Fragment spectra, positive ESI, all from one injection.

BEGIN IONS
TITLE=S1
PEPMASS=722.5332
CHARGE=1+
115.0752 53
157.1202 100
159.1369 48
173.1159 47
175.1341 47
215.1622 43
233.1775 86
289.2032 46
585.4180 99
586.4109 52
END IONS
Level 4: C45H72NO6+. Retention time: 9.4 min.
Annotated peaks: 115.0752 = C6H11O2+; 159.1369 = C9H19O2+; 173.1159 = C9H17O3+; 175.1341 = C12H17N+•; 233.1775 = C15H23NO+•; 289.2032 = C18H27NO2+•; 586.4109 = C35H56NO6+

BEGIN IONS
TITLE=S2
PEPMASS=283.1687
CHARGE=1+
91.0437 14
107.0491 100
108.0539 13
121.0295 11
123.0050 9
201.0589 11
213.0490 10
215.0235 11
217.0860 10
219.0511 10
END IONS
The ion is C19H23O2+. (p = 0.94). Retention time: 5.2 min.
Annotated peaks: 107.0491 = C7H7O+

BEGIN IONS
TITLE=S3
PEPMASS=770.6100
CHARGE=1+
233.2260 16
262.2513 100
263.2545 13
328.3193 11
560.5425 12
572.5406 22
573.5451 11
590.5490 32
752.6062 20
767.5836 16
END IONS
Likely formula C44H83NO9 ([M+H]+, ion C44H84NO9+). Class: Sphingolipids. (p = 0.94). Retention time: 11.9 min.
Annotated peaks: 233.2260 = C17H29+; 262.2513 = C18H32N+; 328.3193 = C20H42NO2+; 572.5406 = C38H70NO2+; 573.5451 = C35H73O5+; 590.5490 = C38H72NO3+

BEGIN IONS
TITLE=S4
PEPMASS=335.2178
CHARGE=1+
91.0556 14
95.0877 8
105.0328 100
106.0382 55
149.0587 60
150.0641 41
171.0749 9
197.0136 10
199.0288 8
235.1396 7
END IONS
The ion is C18H32NaO4+. Another ion of the same compound would help confirm this. (p = 0.96). Retention time: 6.2 min.
Annotated peaks: 105.0328 = C7H5O+; 149.0587 = C9H9O2+

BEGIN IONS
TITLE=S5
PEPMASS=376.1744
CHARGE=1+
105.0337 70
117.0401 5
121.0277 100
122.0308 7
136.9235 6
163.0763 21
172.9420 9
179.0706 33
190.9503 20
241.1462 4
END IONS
The ion is C20H26NO6+. Class: Benzene and substituted derivatives. (p = 0.91). Retention time: 6.2 min.
Annotated peaks: 105.0337 = C7H5O+; 121.0277 = C7H5O2+; 179.0706 = C10H11O3+

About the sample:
Source: Homo sapiens
Mass spectrometer: maXis
Study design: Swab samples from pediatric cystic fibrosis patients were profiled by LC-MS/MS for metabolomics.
Method: maXis LC-MS/MS
Clinical group: pediatric cystic fibrosis
Data set: Pediatric CF samples
Keywords: Cystic fibrosis, pediatric
Repository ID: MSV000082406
